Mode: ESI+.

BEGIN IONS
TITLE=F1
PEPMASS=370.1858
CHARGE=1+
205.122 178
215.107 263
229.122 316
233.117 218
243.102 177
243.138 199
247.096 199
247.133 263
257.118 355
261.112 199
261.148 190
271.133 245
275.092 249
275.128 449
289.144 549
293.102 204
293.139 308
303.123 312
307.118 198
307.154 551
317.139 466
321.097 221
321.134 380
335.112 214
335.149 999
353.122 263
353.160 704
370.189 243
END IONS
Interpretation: Likely formula C18H24O7 ([M+NH4]+, ion C18H28NO7+). Retention time: 365 s.
Fragment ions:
  205.122 C13H17O2+
  229.122 C15H17O2+
  243.102 C15H15O3+
  243.138 C16H19O2+
  247.133 C15H19O3+
  257.118 C16H17O3+
  261.112 C15H17O4+
  271.133 C17H19O3+ loss of CH9NO4
  275.092 C15H15O5+ loss of C3H13NO2
  275.128 C16H19O4+ loss of C2H9NO3
  289.144 C17H21O4+ loss of CH7NO3
  293.102 C15H17O6+ loss of C3H11NO
  293.139 C16H21O5+ loss of C2H7NO2
  303.123 C17H19O5+ loss of CH9NO2
  307.118 C16H19O6+ loss of C2H9NO
  307.154 C17H23O5+ loss of CH5NO2
  317.139 C18H21O5+ loss of 2 H2O + NH3
  321.134 C17H21O6+ loss of CH7NO
  335.149 C18H23O6+ loss of H2O + NH3
  353.160 C18H25O7+ loss of NH3
  370.189 precursor

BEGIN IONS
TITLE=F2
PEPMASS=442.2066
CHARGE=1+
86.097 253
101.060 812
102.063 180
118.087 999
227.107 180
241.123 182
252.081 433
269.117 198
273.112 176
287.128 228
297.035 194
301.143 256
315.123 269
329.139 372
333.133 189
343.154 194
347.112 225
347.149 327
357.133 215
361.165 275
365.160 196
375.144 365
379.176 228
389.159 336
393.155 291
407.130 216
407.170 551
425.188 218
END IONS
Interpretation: Ion formula C21H32NO9+; adduct and structure open. Retention time: 368 s.
Fragment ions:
  101.060 C5H9O2+
  227.107 C15H15O2+
  241.123 C16H17O2+
  301.143 C18H21O4+
  315.123 C18H19O5+
  329.139 C19H21O5+
  333.133 C18H21O6+
  343.154 C20H23O5+ loss of CH9NO4
  347.149 C19H23O6+ loss of C2H9NO3
  361.165 C20H25O6+ loss of CH7NO3
  365.160 C19H25O7+ loss of C2H7NO2
  375.144 C20H23O7+ loss of CH9NO2
  379.176 C20H27O7+ loss of CH5NO2
  393.155 C20H25O8+ loss of CH7NO
  407.170 C21H27O8+ loss of H2O + NH3

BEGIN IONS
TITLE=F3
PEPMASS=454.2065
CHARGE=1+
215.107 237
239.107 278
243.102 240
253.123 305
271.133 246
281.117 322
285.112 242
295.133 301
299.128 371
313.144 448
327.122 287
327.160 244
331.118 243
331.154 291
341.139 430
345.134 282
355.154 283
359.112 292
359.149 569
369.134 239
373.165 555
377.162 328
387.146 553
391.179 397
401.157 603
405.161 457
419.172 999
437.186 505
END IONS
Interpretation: Likely formula C22H28O9 ([M+NH4]+, ion C22H32NO9+). Retention time: 365 s.
Fragment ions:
  215.107 C14H15O2+
  239.107 C16H15O2+
  243.102 C15H15O3+
  271.133 C17H19O3+
  295.133 C19H19O3+
  313.144 C19H21O4+
  327.160 C20H23O4+
  331.154 C19H23O5+
  341.139 C20H21O5+
  345.134 C19H21O6+
  359.149 C20H23O6+ loss of C2H9NO3
  369.134 C21H21O6+ loss of CH11NO3
  373.165 C21H25O6+ loss of CH7NO3
  377.162 C20H25O7+ loss of C2H7NO2
  387.146 C21H23O7+ loss of CH9NO2
  419.172 C22H27O8+ loss of H2O + NH3

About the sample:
Source given for the study: environmental samples
MS platform: Q Exactive
Study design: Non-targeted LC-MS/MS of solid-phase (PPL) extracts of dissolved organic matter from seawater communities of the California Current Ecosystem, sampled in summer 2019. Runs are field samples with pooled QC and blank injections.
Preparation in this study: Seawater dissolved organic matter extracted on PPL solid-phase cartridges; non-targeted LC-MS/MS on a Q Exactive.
Extract: PPL solid-phase extraction
Setting: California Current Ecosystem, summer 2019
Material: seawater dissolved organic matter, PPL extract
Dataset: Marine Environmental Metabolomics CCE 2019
